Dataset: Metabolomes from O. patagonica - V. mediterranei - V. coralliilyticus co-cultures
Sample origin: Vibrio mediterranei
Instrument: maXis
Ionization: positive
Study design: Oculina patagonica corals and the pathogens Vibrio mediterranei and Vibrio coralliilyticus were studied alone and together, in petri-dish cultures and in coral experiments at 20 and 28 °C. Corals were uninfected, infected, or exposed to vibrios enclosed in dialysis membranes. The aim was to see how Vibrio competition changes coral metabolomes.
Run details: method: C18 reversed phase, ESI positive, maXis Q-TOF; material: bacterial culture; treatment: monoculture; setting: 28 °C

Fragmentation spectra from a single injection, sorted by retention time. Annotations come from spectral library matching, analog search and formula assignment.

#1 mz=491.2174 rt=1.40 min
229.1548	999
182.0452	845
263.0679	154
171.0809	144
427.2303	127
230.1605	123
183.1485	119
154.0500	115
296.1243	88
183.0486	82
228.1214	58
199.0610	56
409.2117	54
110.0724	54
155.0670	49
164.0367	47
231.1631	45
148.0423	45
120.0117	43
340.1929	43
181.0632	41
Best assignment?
Main product ions: 229.1548 C11H21N2O3+, 182.0452 C8H8NO4+, 171.0809 C12H11O+. Ion C20H35N4O8S+, likely [M+H]+ of C20H34N4O8S; structure open. Class: Polypeptides. Confidence 0.94.

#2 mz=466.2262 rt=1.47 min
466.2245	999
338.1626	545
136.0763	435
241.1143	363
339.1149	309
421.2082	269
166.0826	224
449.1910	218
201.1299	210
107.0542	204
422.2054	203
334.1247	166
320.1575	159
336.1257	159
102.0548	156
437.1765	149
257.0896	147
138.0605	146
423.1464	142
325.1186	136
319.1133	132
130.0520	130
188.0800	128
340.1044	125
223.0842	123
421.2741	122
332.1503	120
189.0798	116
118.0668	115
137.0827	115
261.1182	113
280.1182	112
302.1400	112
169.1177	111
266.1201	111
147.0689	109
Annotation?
Ion C19H33N5NaO7+, likely [M+Na]+ of C19H33N5O7; structure open. Another ion of the same compound would help confirm this. Confidence 0.93.

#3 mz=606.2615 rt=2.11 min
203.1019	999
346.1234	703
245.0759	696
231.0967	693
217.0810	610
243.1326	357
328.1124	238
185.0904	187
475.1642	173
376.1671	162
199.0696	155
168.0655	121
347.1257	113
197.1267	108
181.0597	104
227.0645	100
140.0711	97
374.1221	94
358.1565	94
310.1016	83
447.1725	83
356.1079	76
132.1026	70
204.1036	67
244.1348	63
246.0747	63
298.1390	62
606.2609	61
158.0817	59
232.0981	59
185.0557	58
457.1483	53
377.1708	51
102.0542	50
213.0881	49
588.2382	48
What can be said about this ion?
Peaks explained: 245.0759 C9H13N2O6+, 231.0967 C9H15N2O5+, 217.0810 C8H13N2O5+, 203.1019 C8H15N2O4+. Ion C24H40N5O13+, likely [M+H]+ of C24H39N5O13; structure open. Class: Carboxylic acids and derivatives. Confidence 0.99.
Candidates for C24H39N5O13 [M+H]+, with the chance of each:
  CCC(C)C(NC(=O)C(CCC(=O)O)NC(=O)C(CC(=O)O)NC(=O)C(CCC(=O)O)NC(=O)C(N)C(C)O)C(=O)O (in silico), p=0.06
  CC(C)CC(NC(=O)C(CCC(=O)O)NC(=O)C(CC(=O)O)NC(=O)C(CCC(=O)O)NC(=O)C(N)C(C)O)C(=O)O (in silico), p=0.04
  none of these, p=0.90

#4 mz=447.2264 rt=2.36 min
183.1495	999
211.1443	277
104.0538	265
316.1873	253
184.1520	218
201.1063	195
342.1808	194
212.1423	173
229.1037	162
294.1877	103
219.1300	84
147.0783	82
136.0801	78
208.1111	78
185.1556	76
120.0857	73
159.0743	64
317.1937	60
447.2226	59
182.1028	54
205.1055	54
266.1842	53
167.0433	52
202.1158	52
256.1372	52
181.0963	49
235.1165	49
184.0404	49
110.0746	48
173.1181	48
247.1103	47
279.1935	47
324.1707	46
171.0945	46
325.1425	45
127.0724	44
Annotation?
Peaks explained: 316.1873 C14H26N3O5+, 211.1443 C11H19N2O2+, 183.1495 C10H19N2O+, 104.0538 C4H10NS+. Ion C19H35N4O6S+, likely [M+H]+ of C19H34N4O6S; structure open. Confidence 0.92.
Candidates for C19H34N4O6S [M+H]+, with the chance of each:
  CSCCC(N)C(=O)N1CCCC1C(=O)NC(CC(C)C)C(=O)NC(CO)C(=O)O (in silico), p=0.06
  CCC(C)C(NC(=O)C1CCCN1C(=O)C(N)CCSC)C(=O)NC(CO)C(=O)O (in silico), p=0.05
  none of these, p=0.89

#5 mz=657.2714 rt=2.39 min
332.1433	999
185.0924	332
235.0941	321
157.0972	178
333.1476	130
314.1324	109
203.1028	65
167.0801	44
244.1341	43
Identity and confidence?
Main product ions: 185.0924 C8H13N2O3+, 157.0972 C7H13N2O2+. Ion C27H41N6O13+, likely [M+H]+ of C27H40N6O13; structure open. Class: Peptidomimetics. Confidence 0.94.
Candidates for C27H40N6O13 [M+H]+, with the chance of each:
  CC(C)C(NC(=O)C(CC(=O)O)NC(=O)C1CCC(=O)N1)C(=O)N1CCCC1C(=O)NC(CO)C(=O)NC(CCC(=O)O)C(=O)O (in silico), p=0.22
  none of these, p=0.78

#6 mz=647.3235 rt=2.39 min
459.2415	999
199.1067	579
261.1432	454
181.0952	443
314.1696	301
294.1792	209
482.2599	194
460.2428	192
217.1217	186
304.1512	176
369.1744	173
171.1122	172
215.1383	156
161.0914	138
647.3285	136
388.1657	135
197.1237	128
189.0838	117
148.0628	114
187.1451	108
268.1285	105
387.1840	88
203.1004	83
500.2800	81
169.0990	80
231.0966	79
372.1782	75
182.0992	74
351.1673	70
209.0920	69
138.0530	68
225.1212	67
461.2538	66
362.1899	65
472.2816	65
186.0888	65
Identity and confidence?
Fragments: 304.1512 C12H22N3O6+, 215.1383 C10H19N2O3+, 171.1122 C8H15N2O2+. Ion C27H47N6O12+, likely [M+H]+ of C27H46N6O12; structure open. Class: Polypeptides. Confidence 0.93.

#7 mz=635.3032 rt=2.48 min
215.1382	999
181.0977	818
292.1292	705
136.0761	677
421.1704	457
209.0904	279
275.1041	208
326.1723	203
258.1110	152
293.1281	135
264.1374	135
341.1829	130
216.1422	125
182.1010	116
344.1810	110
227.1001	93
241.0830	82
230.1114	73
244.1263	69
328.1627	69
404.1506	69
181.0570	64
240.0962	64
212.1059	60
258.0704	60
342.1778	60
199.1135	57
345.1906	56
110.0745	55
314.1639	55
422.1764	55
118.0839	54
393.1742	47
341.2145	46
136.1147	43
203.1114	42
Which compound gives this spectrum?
Fragments: 215.1382 C10H19N2O3+, 181.0977 C9H13N2O2+. Ion C29H43N6O10+, likely [M+H]+ of C29H42N6O10; structure open. Class: Carboxylic acids and derivatives. Confidence 0.96.
Candidates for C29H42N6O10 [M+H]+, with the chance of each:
  CC(C)C(NC(=O)C1CCCN1C(=O)C(CCC(=O)O)NC(=O)C(CCC(N)=O)NC(=O)C(N)Cc1ccc(O)cc1)C(=O)O (in silico), p=0.23
  none of these, p=0.77

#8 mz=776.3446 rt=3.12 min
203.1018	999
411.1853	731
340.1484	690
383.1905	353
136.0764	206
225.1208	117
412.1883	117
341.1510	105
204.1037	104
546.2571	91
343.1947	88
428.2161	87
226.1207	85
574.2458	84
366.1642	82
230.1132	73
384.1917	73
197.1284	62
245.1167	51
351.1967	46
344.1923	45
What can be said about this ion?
Assigned ions: 203.1018 C8H15N2O4+, 197.1284 C10H17N2O2+, 136.0764 C8H10NO+. Ion C35H50N7O13+, likely [M+H]+ of C35H49N7O13; structure open. Class: Polypeptides. Confidence 0.94.
Candidates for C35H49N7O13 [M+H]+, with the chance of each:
  CC(C)CC(NC(=O)C1CCC(=O)N1)C(=O)NC(CC(=O)O)C(=O)NC(C)C(=O)NC(Cc1ccc(O)cc1)C(=O)N1CCCC1C(=O)NC(CO)C(=O)O (in silico), p=0.10
  none of these, p=0.90

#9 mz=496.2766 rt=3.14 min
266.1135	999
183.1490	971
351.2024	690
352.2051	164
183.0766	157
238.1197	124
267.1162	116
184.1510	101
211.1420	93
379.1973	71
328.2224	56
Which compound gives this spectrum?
Ion C23H38N5O7+, likely [M+H]+ of C23H37N5O7; structure open. Class: Polypeptides. Confidence 0.99.
Candidates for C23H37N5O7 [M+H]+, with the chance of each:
  CCC(C)C(NC(=O)C1CCCN1C(=O)CNC(=O)C1CCC(=O)N1)C(=O)NC(C(=O)O)C(C)C (in silico), p=0.15
  CC(C)CC(NC(=O)C1CCCN1C(=O)CNC(=O)C1CCC(=O)N1)C(=O)NC(C(=O)O)C(C)C (in silico), p=0.04
  none of these, p=0.81

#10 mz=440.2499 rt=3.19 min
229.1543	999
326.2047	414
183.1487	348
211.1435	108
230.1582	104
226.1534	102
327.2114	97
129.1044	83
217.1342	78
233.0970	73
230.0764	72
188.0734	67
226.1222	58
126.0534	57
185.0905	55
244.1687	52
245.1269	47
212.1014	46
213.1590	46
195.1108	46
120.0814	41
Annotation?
Ion C20H34N5O6+, likely [M+H]+ of C20H33N5O6; structure open. Class: Polypeptides. Confidence 0.94.
Candidates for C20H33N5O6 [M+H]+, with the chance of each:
  CCC(C)C(NC(=O)C1CCCN1C(=O)C1CCCN1C(=O)C(N)CC(N)=O)C(=O)O (in silico), p=0.08
  CC(C)CC(NC(=O)C1CCCN1C(=O)C1CCCN1C(=O)C(N)CC(N)=O)C(=O)O (in silico), p=0.06
  none of these, p=0.86

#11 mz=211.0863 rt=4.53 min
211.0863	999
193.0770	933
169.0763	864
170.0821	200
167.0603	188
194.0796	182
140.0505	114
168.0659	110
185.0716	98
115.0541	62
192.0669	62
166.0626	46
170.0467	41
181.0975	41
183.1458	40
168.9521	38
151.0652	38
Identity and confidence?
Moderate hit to 1-acetyl beta carboline, CC(=O)c1nccc2c1[nH]c1ccccc12; C13H10N2O as [M+H]+. The formula is firmer than the structure. Class: Alkaloids and derivatives / Harmala alkaloids.

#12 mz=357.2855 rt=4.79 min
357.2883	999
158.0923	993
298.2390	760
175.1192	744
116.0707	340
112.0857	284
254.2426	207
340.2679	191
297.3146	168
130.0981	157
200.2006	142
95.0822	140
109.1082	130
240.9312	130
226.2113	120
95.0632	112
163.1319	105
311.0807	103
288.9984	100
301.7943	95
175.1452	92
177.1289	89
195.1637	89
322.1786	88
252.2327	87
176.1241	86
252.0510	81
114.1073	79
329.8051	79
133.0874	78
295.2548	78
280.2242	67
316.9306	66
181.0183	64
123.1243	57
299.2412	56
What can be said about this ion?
[M+H]+ of C18H36N4O3. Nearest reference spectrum Arg-C12:0, C(CCN=C(N)N)C(NC(=O)CCCCCCCCCCC)C(=O)O; the fit is partial, so an isomer is as likely. Branching and double-bond position are not determined by this spectrum. Compound class: Organic acids and derivatives / Carboxylic acids and derivatives.
